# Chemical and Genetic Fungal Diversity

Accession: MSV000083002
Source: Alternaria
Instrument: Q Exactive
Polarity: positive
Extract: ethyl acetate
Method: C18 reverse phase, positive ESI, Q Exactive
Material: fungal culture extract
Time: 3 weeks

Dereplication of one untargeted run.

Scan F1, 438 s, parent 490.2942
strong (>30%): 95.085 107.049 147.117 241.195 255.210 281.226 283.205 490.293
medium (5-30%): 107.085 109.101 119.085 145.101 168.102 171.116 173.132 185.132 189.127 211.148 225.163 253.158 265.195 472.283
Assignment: C31H40NO4+; most likely C31H39NO4 as [M+H]+. No structure assigned.
Structure candidates for C31H39NO4 [M+H]+, most likely first: 47% Pyrrocidine B, C=CC1C=C(C)C2C3C(Oc4ccc(cc4)CC4(O)CC(C(=O)N4)C(=O)C13)C1C(C)CC(C)CC21C | 53% something else
Peak assignments: 490.293 C31H40NO4+ (precursor) | 472.283 C31H38NO3+ (H2O lost) | 283.205 C20H27O+ | 281.226 C21H29+ | 265.195 C20H25+ | 255.210 C19H27+ | 253.158 C18H21O+ | 241.195 C18H25+ | 225.163 C17H21+ | 211.148 C16H19+ | 189.127 C13H17O+ | 185.132 C14H17+ | 173.132 C13H17+ | 171.116 C13H15+ | 168.102 C9H14NO2+ | 147.117 C11H15+ | 145.101 C11H13+ | 119.085 C9H11+ | 109.101 C8H13+ | 107.085 C8H11+ | 107.049 C7H7O+ | 95.085 C7H11+

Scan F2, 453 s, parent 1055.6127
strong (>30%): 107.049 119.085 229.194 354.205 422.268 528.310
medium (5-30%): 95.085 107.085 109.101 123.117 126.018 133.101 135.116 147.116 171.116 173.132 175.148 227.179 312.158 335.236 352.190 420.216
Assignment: The ion is C68H83N2O8+. This ion alone may not settle the call.
Peak assignments: 422.268 C27H36NO3+ | 420.216 C26H30NO4+ | 354.205 C22H28NO3+ | 352.190 C22H26NO3+ | 335.236 C24H31O+ | 312.158 C19H22NO3+ | 229.194 C17H25+ | 227.179 C17H23+ | 175.148 C13H19+ | 173.132 C13H17+ | 171.116 C13H15+ | 147.116 C11H15+ | 135.116 C10H15+ | 133.101 C10H13+ | 126.018 C5H4NO3+ | 123.117 C9H15+ | 119.085 C9H11+ | 109.101 C8H13+ | 107.085 C8H11+ | 107.049 C7H7O+ | 95.085 C7H11+

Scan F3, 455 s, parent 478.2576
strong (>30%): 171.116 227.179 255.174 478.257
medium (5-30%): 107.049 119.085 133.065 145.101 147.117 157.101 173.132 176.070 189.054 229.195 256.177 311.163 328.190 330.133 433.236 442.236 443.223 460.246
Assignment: The ion is C29H36NO5+.
Peak assignments: 478.257 C29H36NO5+ (precursor) | 460.246 C29H34NO4+ (H2O lost) | 442.236 C29H32NO3+ (2 H2O lost) | 433.236 C28H33O4+ (CH3NO lost) | 330.133 C18H20NO5+ (C11H16 lost) | 328.190 C20H26NO3+ (C9H10O2 lost) | 311.163 C20H23O3+ (C9H13NO2 lost) | 255.174 C18H23O+ | 229.195 C17H25+ | 227.179 C17H23+ | 189.054 C11H9O3+ | 176.070 C10H10NO2+ | 173.132 C13H17+ | 171.116 C13H15+ | 157.101 C12H13+ | 147.117 C11H15+ | 145.101 C11H13+ | 133.065 C9H9O+ | 119.085 C9H11+ | 107.049 C7H7O+

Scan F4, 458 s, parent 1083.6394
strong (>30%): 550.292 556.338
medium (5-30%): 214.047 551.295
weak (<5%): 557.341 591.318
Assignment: No annotation.

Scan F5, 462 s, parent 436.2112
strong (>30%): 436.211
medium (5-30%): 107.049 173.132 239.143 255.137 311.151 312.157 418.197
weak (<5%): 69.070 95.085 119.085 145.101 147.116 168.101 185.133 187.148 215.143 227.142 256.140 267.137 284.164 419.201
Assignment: Tentative composition C26H30NO5+.
Peak assignments: 436.211 C26H30NO5+ (precursor) | 311.151 C19H21NO3+• | 284.164 C18H22NO2+ (C8H8O3 lost) | 267.137 C18H19O2+ (C8H11NO3 lost) | 255.137 C17H19O2+ (C9H11NO3 lost) | 239.143 C17H19O+ (C9H11NO4 lost) | 227.142 C16H19O+ | 215.143 C15H19O+ | 187.148 C14H19+ | 185.133 C14H17+ | 173.132 C13H17+ | 168.101 C9H14NO2+ | 147.116 C11H15+ | 145.101 C11H13+ | 119.085 C9H11+ | 107.049 C7H7O+ | 95.085 C7H11+ | 69.070 C5H9+

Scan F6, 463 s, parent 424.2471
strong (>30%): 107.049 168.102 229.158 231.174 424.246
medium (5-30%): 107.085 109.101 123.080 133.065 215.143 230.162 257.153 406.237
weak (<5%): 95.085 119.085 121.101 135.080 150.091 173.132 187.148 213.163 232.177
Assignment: The ion is C26H34NO4+.
Peak assignments: 424.246 C26H34NO4+ (precursor) | 406.237 C26H32NO3+ (H2O lost) | 257.153 C17H21O2+ (C9H13NO2 lost) | 231.174 C16H23O+ (C10H11NO3 lost) | 229.158 C16H21O+ (C10H13NO3 lost) | 215.143 C15H19O+ | 213.163 C16H21+ | 187.148 C14H19+ | 173.132 C13H17+ | 168.102 C9H14NO2+ | 150.091 C9H12NO+ | 135.080 C9H11O+ | 133.065 C9H9O+ | 123.080 C8H11O+ | 119.085 C9H11+ | 109.101 C8H13+ | 107.085 C8H11+ | 107.049 C7H7O+

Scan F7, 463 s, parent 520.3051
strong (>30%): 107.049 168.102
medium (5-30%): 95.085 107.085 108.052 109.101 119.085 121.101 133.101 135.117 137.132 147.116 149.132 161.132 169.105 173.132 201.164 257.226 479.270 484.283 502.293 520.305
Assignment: The ion is C32H42NO5+.
Peak assignments: 520.305 C32H42NO5+ (precursor) | 502.293 C32H40NO4+ (H2O lost) | 484.283 C32H38NO3+ (2 H2O lost) | 257.226 C19H29+ | 201.164 C15H21+ | 173.132 C13H17+ | 168.102 C9H14NO2+ | 161.132 C12H17+ | 149.132 C11H17+ | 147.116 C11H15+ | 137.132 C10H17+ | 135.117 C10H15+ | 133.101 C10H13+ | 119.085 C9H11+ | 109.101 C8H13+ | 107.085 C8H11+ | 107.049 C7H7O+ | 95.085 C7H11+

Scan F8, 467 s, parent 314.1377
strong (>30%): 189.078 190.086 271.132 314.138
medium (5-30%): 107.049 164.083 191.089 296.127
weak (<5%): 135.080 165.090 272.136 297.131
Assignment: The ion is C18H20NO4+.
Peak assignments: 314.138 C18H20NO4+ (precursor) | 296.127 C18H18NO3+ (H2O lost) | 271.132 C17H19O3+ (HNCO lost) | 190.086 C11H12NO2+ (C7H8O2 lost) | 189.078 C11H11NO2+• | 164.083 C10H12O2+• | 135.080 C9H11O+ (C9H9NO3 lost) | 107.049 C7H7O+

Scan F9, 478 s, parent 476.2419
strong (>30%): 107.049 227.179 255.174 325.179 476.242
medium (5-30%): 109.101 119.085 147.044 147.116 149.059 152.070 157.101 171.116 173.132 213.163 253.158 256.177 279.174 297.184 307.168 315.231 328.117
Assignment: The ion is C29H34NO5+.
Peak assignments: 476.242 C29H34NO5+ (precursor) | 328.117 C18H18NO5+ (C11H16 lost) | 325.179 C21H25O3+ (C8H9NO2 lost) | 307.168 C21H23O2+ (C8H11NO3 lost) | 297.184 C20H25O2+ (C9H9NO3 lost) | 279.174 C20H23O+ (C9H11NO4 lost) | 255.174 C18H23O+ | 253.158 C18H21O+ | 227.179 C17H23+ | 213.163 C16H21+ | 173.132 C13H17+ | 171.116 C13H15+ | 157.101 C12H13+ | 152.070 C8H10NO2+ | 149.059 C9H9O2+ | 147.116 C11H15+ | 147.044 C9H7O2+ | 119.085 C9H11+ | 109.101 C8H13+ | 107.049 C7H7O+

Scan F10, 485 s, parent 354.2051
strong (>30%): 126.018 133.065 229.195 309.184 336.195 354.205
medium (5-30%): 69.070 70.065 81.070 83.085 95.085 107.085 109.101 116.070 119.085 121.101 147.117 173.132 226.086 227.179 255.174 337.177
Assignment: The ion is C22H28NO3+.
Peak assignments: 354.205 C22H28NO3+ (precursor) | 336.195 C22H26NO2+ (H2O lost) | 309.184 C21H25O2+ (CH3NO lost) | 255.174 C18H23O+ (C4H5NO2 lost) | 229.195 C17H25+ (C5H3NO3 lost) | 227.179 C17H23+ (C5H5NO3 lost) | 226.086 C14H12NO2+ (C8H16O lost) | 173.132 C13H17+ (C9H11NO3 lost) | 147.117 C11H15+ | 133.065 C9H9O+ | 126.018 C5H4NO3+ | 119.085 C9H11+ | 116.070 C5H10NO2+ | 109.101 C8H13+ | 107.085 C8H11+ | 95.085 C7H11+ | 83.085 C6H11+ | 81.070 C6H9+ | 70.065 C4H8N+ | 69.070 C5H9+

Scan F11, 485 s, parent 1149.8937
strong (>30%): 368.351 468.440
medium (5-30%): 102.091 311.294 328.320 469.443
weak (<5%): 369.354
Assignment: Unassigned.

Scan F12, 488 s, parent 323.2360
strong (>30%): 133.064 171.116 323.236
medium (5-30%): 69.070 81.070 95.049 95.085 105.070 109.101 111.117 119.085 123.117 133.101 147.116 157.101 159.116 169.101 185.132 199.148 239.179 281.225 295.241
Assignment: The ion is C23H31O+. This ion alone may not settle the call.
Peak assignments: 323.236 C23H31O+ (precursor) | 295.241 C22H31+ (CO lost) | 281.225 C21H29+ (C2H2O lost) | 239.179 C18H23+ (C5H8O lost) | 199.148 C15H19+ (C8H12O lost) | 185.132 C14H17+ (C9H14O lost) | 171.116 C13H15+ (C10H16O lost) | 169.101 C13H13+ (C10H18O lost) | 159.116 C12H15+ (C11H16O lost) | 157.101 C12H13+ (C11H18O lost) | 147.116 C11H15+ (C12H16O lost) | 133.101 C10H13+ (C13H18O lost) | 133.064 C9H9O+ (C14H22 lost) | 123.117 C9H15+ | 119.085 C9H11+ | 111.117 C8H15+ | 109.101 C8H13+ | 105.070 C8H9+ | 95.085 C7H11+ | 95.049 C6H7O+ | 81.070 C6H9+ | 69.070 C5H9+

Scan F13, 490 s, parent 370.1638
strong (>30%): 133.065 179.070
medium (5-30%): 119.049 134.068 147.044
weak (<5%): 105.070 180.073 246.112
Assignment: Tentative composition C21H24NO5+.
Peak assignments: 179.070 C10H11O3+ (C11H13NO2 lost) | 147.044 C9H7O2+ | 133.065 C9H9O+ | 119.049 C8H7O+

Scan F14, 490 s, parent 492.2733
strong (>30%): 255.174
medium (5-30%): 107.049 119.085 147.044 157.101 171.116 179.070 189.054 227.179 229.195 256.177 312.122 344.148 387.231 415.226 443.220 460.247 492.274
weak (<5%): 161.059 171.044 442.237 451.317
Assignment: Tentative composition C30H38NO5+.
Peak assignments: 492.274 C30H38NO5+ (precursor) | 460.247 C29H34NO4+ (CH4O lost) | 443.220 C29H31O4+ (CH7NO lost) | 442.237 C29H32NO3+ (CH6O2 lost) | 415.226 C28H31O3+ (C2H7NO2 lost) | 387.231 C27H31O2+ (C3H7NO3 lost) | 344.148 C19H22NO5+ (C11H16 lost) | 312.122 C18H18NO4+ (C12H20O lost) | 255.174 C18H23O+ | 229.195 C17H25+ | 227.179 C17H23+ | 189.054 C11H9O3+ | 179.070 C10H11O3+ | 171.116 C13H15+ | 171.044 C11H7O2+ | 161.059 C10H9O2+ | 157.101 C12H13+ | 147.044 C9H7O2+ | 119.085 C9H11+ | 107.049 C7H7O+

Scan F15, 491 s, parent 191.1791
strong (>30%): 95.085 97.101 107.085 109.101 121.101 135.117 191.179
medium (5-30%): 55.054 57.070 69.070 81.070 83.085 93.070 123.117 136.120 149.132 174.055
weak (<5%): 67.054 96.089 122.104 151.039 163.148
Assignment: The ion is C14H23+.
Peak assignments: 191.179 C14H23+ (precursor) | 149.132 C11H17+ (C3H6 lost) | 135.117 C10H15+ (C4H8 lost) | 123.117 C9H15+ (C5H8 lost) | 109.101 C8H13+ (C6H10 lost) | 107.085 C8H11+ (C6H12 lost) | 97.101 C7H13+ (C7H10 lost) | 95.085 C7H11+ (C7H12 lost) | 93.070 C7H9+ (C7H14 lost) | 83.085 C6H11+ (C8H12 lost) | 81.070 C6H9+ (C8H14 lost) | 69.070 C5H9+ (C9H14 lost) | 67.054 C5H7+ (C9H16 lost) | 57.070 C4H9+ (C10H14 lost) | 55.054 C4H7+ (C10H16 lost)

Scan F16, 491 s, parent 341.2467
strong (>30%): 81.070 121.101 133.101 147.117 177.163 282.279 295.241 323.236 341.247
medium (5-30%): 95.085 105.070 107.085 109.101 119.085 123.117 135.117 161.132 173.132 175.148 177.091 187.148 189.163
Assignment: The ion is C23H33O2+.
Peak assignments: 341.247 C23H33O2+ (precursor) | 323.236 C23H31O+ (H2O lost) | 295.241 C22H31+ (CH2O2 lost) | 189.163 C14H21+ (C9H12O2 lost) | 187.148 C14H19+ (C9H14O2 lost) | 177.163 C13H21+ (C10H12O2 lost) | 177.091 C11H13O2+ (C12H20 lost) | 175.148 C13H19+ (C10H14O2 lost) | 173.132 C13H17+ (C10H16O2 lost) | 161.132 C12H17+ (C11H16O2 lost) | 147.117 C11H15+ (C12H18O2 lost) | 135.117 C10H15+ | 133.101 C10H13+ | 123.117 C9H15+ | 119.085 C9H11+ | 109.101 C8H13+ | 107.085 C8H11+ | 105.070 C8H9+ | 95.085 C7H11+ | 81.070 C6H9+

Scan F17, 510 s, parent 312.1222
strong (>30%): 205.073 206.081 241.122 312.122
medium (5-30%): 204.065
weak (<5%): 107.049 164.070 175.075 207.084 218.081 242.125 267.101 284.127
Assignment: The ion is C18H18NO4+.
Peak assignments: 312.122 C18H18NO4+ (precursor) | 241.122 C16H17O2+ (C2HNO2 lost) | 218.081 C12H12NO3+ (C6H6O lost) | 206.081 C11H12NO3+ (C7H6O lost) | 205.073 C11H11NO3+• | 204.065 C11H10NO3+ (C7H8O lost) | 107.049 C7H7O+

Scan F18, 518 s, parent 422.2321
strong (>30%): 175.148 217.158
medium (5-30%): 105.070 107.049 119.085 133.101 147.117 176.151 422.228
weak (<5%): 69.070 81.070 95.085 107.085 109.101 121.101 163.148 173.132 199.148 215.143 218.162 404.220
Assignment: The ion is C26H32NO4+.
Peak assignments: 422.228 C26H32NO4+ (precursor) | 217.158 C15H21O+ | 175.148 C13H19+ | 147.117 C11H15+ | 133.101 C10H13+ | 119.085 C9H11+ | 107.049 C7H7O+ | 105.070 C8H9+

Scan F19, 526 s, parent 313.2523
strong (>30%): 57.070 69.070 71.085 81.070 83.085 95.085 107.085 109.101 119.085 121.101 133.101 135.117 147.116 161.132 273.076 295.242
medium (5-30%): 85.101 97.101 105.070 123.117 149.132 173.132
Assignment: The ion is C22H33O+.
Peak assignments: 295.242 C22H31+ (H2O lost) | 173.132 C13H17+ (C9H16O lost) | 161.132 C12H17+ (C10H16O lost) | 149.132 C11H17+ (C11H16O lost) | 147.116 C11H15+ (C11H18O lost) | 135.117 C10H15+ (C12H18O lost) | 133.101 C10H13+ (C12H20O lost) | 123.117 C9H15+ (C13H18O lost) | 119.085 C9H11+ (C13H22O lost) | 109.101 C8H13+ | 107.085 C8H11+ | 105.070 C8H9+ | 97.101 C7H13+ | 95.085 C7H11+ | 85.101 C6H13+ | 83.085 C6H11+ | 81.070 C6H9+ | 71.085 C5H11+ | 69.070 C5H9+ | 57.070 C4H9+

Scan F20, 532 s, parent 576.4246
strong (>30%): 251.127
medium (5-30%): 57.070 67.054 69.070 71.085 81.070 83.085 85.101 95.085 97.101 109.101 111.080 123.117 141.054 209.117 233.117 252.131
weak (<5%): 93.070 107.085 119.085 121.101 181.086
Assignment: Best formula C34H54O6 as [M+NH4]+; not identified further.
Peak assignments: 251.127 C14H19O4+ | 233.117 C14H17O3+ | 209.117 C12H17O3+ | 181.086 C10H13O3+ | 141.054 C7H9O3+ | 123.117 C9H15+ | 119.085 C9H11+ | 111.080 C7H11O+ | 109.101 C8H13+ | 107.085 C8H11+ | 97.101 C7H13+ | 95.085 C7H11+ | 93.070 C7H9+ | 85.101 C6H13+ | 83.085 C6H11+ | 81.070 C6H9+ | 71.085 C5H11+ | 69.070 C5H9+ | 67.054 C5H7+ | 57.070 C4H9+
